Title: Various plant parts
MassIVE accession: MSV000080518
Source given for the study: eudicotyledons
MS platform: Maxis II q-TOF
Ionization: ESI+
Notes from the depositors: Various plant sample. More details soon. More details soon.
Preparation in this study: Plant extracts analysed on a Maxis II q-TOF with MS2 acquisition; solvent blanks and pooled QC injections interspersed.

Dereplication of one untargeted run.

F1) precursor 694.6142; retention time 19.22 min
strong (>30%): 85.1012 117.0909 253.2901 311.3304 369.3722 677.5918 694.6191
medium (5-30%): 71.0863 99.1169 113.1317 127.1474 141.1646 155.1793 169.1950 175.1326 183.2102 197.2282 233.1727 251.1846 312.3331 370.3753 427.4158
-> Likely formula C39H80O8 ([M+NH4]+, ion C39H84NO8+). Class: Organooxygen compounds. Confidence 0.96.
Candidates for C39H80O8 [M+NH4]+, with the chance of each: CCCCCCCCCCCCCCCCCCOC(C)COC(C)COC(C)COC(C)COC(C)COC(C)COC(C)CO 0.08; CCCCCCCCCCCCCCCCCCOCC(C)OCC(C)OCC(C)OCC(C)OCC(C)OCC(C)OCC(C)O (in silico) 0.07; none of these 0.85
Assigned peaks: 71.0863 = C5H11+; 85.1012 = C6H13+; 99.1169 = C7H15+; 113.1317 = C8H17+; 117.0909 = C6H13O2+; 127.1474 = C9H19+; 155.1793 = C11H23+; 169.1950 = C12H25+; 175.1326 = C9H19O3+; 183.2102 = C13H27+; 233.1727 = C12H25O4+; 251.1846 = C12H27O5+; 311.3304 = C21H43O+; 369.3722 = C24H49O2+; 677.5918 = C39H81O8+ (NH3 lost); 694.6191 = precursor

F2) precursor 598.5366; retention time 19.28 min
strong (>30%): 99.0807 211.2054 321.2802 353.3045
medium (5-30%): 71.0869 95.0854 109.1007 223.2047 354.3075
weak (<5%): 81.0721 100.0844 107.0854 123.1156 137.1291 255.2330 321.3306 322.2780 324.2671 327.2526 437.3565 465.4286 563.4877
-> Likely formula C36H68O5 ([M+NH4]+, ion C36H72NO5+). Confidence 0.97.
Assigned peaks: 95.0854 = C7H11+; 99.0807 = C6H11O+; 109.1007 = C8H13+; 211.2054 = C14H27O+; 223.2047 = C15H27O+; 353.3045 = C22H41O3+

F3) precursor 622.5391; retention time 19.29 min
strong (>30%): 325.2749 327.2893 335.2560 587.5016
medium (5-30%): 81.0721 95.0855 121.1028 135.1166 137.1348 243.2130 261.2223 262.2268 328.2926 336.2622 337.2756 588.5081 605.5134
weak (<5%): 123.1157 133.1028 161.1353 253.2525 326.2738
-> Composition C38H72NO5+; not identified further. Class: Glycerolipids. Confidence 1.00.
Assigned peaks: 95.0855 = C7H11+; 123.1157 = C9H15+; 253.2525 = C17H33O+; 325.2749 = C23H35N+•; 327.2893 = C20H39O3+; 335.2560 = C21H35O3+; 337.2756 = C24H35N+•; 587.5016 = C38H67O4+ (H2O + NH3 lost); 588.5081 = C38H68O4+•; 605.5134 = C38H69O5+ (NH3 lost)

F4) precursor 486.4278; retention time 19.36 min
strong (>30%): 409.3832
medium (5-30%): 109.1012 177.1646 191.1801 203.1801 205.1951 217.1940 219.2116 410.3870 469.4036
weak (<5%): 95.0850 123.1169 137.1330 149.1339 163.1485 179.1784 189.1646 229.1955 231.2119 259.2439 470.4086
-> Likely formula C32H52O2 ([M+NH4]+, ion C32H56NO2+). Class: Prenol lipids. Confidence 0.94.
Candidates for C32H52O2 [M+NH4]+, with the chance of each: lupeol acetate, C=C(C)C1CCC2(C)CCC3(C)C(CCC4C5(C)CCC(OC(C)=O)C(C)(C)C5CCC43C)C12 0.19; taraxasterol acetate, C=C1CCC2(C)CCC3(C)C(CCC4C5(C)CCC(OC(C)=O)C(C)(C)C5CCC43C)C2C1C 0.12; Germanicol acetate, CC(=O)OC1CCC2(C)C(CCC3(C)C2CCC2C4=CC(C)(C)CCC4(C)CCC23C)C1(C)C 0.09; none of these 0.60
Assigned peaks: 109.1012 = C8H13+; 203.1801 = C15H23+; 205.1951 = C15H25+; 217.1940 = C16H25+; 409.3832 = C30H49+ (C2H7NO2 lost); 469.4036 = C32H53O2+ (NH3 lost)

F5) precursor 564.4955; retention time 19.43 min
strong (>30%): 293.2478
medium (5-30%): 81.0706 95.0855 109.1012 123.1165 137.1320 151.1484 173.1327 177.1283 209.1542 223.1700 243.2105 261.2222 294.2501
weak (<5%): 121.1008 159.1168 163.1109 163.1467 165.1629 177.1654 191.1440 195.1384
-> Likely formula C35H62O4 ([M+NH4]+, ion C35H66NO4+). Class: Fatty Acyls. Confidence 0.95.
Assigned peaks: 81.0706 = C6H9+; 95.0855 = C7H11+; 109.1012 = C8H13+; 123.1165 = C9H15+; 137.1320 = C10H17+; 151.1484 = C11H19+; 163.1109 = C11H15O+; 163.1467 = C12H19+; 173.1327 = C13H17+; 209.1542 = C13H21O2+; 223.1700 = C14H23O2+; 243.2105 = C18H27+; 261.2222 = C18H29O+; 293.2478 = C19H33O2+

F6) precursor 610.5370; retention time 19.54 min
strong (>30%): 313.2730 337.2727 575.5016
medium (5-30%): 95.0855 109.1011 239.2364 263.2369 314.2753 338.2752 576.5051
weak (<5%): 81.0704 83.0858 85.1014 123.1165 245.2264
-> Level 3: DG 16:0_18:2 | C37H68O5 | [M+NH4]+.
Assigned peaks: 95.0855 = C7H11+; 109.1011 = C8H13+; 239.2364 = C16H31O+; 245.2264 = C18H29+; 263.2369 = C18H31O+; 313.2730 = C19H37O3+; 337.2727 = C21H37O3+; 575.5016 = C37H67O4+ (H2O + NH3 lost)

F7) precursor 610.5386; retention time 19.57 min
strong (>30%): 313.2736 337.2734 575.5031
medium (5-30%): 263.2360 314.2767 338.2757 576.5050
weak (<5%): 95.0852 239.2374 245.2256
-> [M+NH4]+ of DG 16:0_18:2, C37H68O5 (rule-based lipid annotation).
Assigned peaks: 263.2360 = C18H31O+; 313.2736 = C19H37O3+; 337.2734 = C21H37O3+; 575.5031 = C37H67O4+ (H2O + NH3 lost)

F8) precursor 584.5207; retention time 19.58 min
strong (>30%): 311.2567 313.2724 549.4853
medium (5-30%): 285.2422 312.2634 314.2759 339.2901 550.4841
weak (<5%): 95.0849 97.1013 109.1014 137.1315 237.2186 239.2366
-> [M+NH4]+ of DG 16:0_16:1, C35H66O5 (rule-based lipid annotation).
Assigned peaks: 95.0849 = C7H11+; 285.2422 = C17H33O3+; 311.2567 = C19H35O3+; 313.2724 = C19H37O3+; 339.2901 = C21H39O3+; 549.4853 = C35H65O4+ (H2O + NH3 lost); 550.4841 = C34H64NO4+ (CH6O lost)

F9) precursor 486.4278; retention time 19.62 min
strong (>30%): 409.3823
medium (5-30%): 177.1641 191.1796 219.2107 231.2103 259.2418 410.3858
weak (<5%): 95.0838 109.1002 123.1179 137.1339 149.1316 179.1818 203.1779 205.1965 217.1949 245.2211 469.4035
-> Likely formula C32H52O2 ([M+NH4]+, ion C32H56NO2+). Class: Prenol lipids. Confidence 0.93.
Candidates for C32H52O2 [M+NH4]+, with the chance of each: lupeol acetate, C=C(C)C1CCC2(C)CCC3(C)C(CCC4C5(C)CCC(OC(C)=O)C(C)(C)C5CCC43C)C12 0.19; taraxasterol acetate, C=C1CCC2(C)CCC3(C)C(CCC4C5(C)CCC(OC(C)=O)C(C)(C)C5CCC43C)C2C1C 0.12; Germanicol acetate, CC(=O)OC1CCC2(C)C(CCC3(C)C2CCC2C4=CC(C)(C)CCC4(C)CCC23C)C1(C)C 0.09; none of these 0.60
Assigned peaks: 177.1641 = C13H21+; 191.1796 = C14H23+; 217.1949 = C16H25+; 219.2107 = C16H27+; 231.2103 = C17H27+; 259.2418 = C19H31+; 409.3823 = C30H49+ (C2H7NO2 lost)

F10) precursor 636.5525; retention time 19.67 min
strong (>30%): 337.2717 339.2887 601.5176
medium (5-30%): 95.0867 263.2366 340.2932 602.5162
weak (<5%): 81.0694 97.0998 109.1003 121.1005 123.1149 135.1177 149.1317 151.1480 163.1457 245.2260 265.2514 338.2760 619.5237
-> Composition C39H74NO5+; not identified further. Class: Glycerolipids. Confidence 1.00.
Assigned peaks: 263.2366 = C18H31O+; 337.2717 = C21H37O3+; 339.2887 = C21H39O3+; 601.5176 = C39H69O4+ (H2O + NH3 lost); 602.5162 = C38H68NO4+ (CH6O lost)

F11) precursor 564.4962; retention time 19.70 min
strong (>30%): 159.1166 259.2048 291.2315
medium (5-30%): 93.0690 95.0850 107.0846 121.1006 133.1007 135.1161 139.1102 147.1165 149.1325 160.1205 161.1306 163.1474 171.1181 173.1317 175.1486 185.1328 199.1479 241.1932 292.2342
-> Likely formula C35H62O4 ([M+NH4]+, ion C35H66NO4+). Class: Fatty Acyls. Confidence 0.97.
Assigned peaks: 93.0690 = C7H9+; 95.0850 = C7H11+; 107.0846 = C8H11+; 149.1325 = C11H17+; 163.1474 = C12H19+; 173.1317 = C13H17+; 175.1486 = C13H19+; 185.1328 = C14H17+; 199.1479 = C15H19+; 241.1932 = C18H25+; 259.2048 = C18H27O+; 291.2315 = C19H31O2+

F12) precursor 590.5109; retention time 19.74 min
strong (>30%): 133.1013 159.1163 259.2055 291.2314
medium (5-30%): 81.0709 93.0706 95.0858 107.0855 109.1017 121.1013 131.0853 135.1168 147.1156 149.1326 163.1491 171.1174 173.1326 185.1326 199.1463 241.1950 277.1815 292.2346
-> Likely formula C37H64O4 ([M+NH4]+, ion C37H68NO4+). Confidence 0.96.
Assigned peaks: 93.0706 = C7H9+; 95.0858 = C7H11+; 107.0855 = C8H11+; 109.1017 = C8H13+; 131.0853 = C10H11+; 149.1326 = C11H17+; 171.1174 = C13H15+; 173.1326 = C13H17+; 185.1326 = C14H17+; 241.1950 = C18H25+; 259.2055 = C18H27O+; 291.2314 = C19H31O2+

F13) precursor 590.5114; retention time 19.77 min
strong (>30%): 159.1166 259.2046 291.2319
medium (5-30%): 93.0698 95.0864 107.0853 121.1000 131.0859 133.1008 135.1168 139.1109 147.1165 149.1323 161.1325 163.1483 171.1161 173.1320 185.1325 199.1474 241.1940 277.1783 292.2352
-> Likely formula C37H64O4 ([M+NH4]+, ion C37H68NO4+). Confidence 0.97.
Assigned peaks: 93.0698 = C7H9+; 107.0853 = C8H11+; 131.0859 = C10H11+; 139.1109 = C9H15O+; 149.1323 = C11H17+; 163.1483 = C12H19+; 171.1161 = C13H15+; 173.1320 = C13H17+; 185.1325 = C14H17+; 199.1474 = C15H19+; 241.1940 = C18H25+; 259.2046 = C18H27O+; 277.1783 = C17H25O3+; 291.2319 = C19H31O2+

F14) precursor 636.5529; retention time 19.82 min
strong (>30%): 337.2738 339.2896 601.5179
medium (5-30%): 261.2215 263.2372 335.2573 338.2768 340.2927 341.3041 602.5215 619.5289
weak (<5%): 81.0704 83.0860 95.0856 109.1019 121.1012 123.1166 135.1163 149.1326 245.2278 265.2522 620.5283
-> Fragments are those of a diacylglycerol. Mass fits DG 18:1_18:2, C39H70O5, as [M+NH4]+.
Assigned peaks: 261.2215 = C18H29O+; 263.2372 = C18H31O+; 335.2573 = C21H35O3+; 337.2738 = C21H37O3+; 339.2896 = C21H39O3+; 341.3041 = C21H41O3+; 601.5179 = C39H69O4+ (H2O + NH3 lost); 619.5289 = C39H71O5+ (NH3 lost)

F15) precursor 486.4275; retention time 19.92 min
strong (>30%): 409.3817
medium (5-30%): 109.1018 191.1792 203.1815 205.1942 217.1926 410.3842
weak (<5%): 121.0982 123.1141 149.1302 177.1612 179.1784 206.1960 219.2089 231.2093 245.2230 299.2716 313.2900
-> Likely formula C32H52O2 ([M+NH4]+, ion C32H56NO2+). Class: Prenol lipids. Confidence 0.92.
Candidates for C32H52O2 [M+NH4]+, with the chance of each: lupeol acetate, C=C(C)C1CCC2(C)CCC3(C)C(CCC4C5(C)CCC(OC(C)=O)C(C)(C)C5CCC43C)C12 0.19; taraxasterol acetate, C=C1CCC2(C)CCC3(C)C(CCC4C5(C)CCC(OC(C)=O)C(C)(C)C5CCC43C)C2C1C 0.12; Germanicol acetate, CC(=O)OC1CCC2(C)C(CCC3(C)C2CCC2C4=CC(C)(C)CCC4(C)CCC23C)C1(C)C 0.09; none of these 0.60
Assigned peaks: 109.1018 = C8H13+; 191.1792 = C14H23+; 205.1942 = C15H25+; 409.3817 = C30H49+ (C2H7NO2 lost)

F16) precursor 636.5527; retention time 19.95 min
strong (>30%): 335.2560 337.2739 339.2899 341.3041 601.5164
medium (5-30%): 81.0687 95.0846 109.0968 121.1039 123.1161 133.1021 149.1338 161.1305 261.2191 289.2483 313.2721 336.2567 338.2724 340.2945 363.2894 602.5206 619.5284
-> Level 3: DG 36:3 | C39H70O5 | [M+NH4]+.
Assigned peaks: 81.0687 = C6H9+; 95.0846 = C7H11+; 123.1161 = C9H15+; 261.2191 = C18H29O+; 313.2721 = C19H37O3+; 335.2560 = C21H35O3+; 337.2739 = C21H37O3+; 339.2899 = C21H39O3+; 341.3041 = C21H41O3+; 363.2894 = C23H39O3+; 601.5164 = C39H69O4+ (H2O + NH3 lost); 619.5284 = C39H71O5+ (NH3 lost)
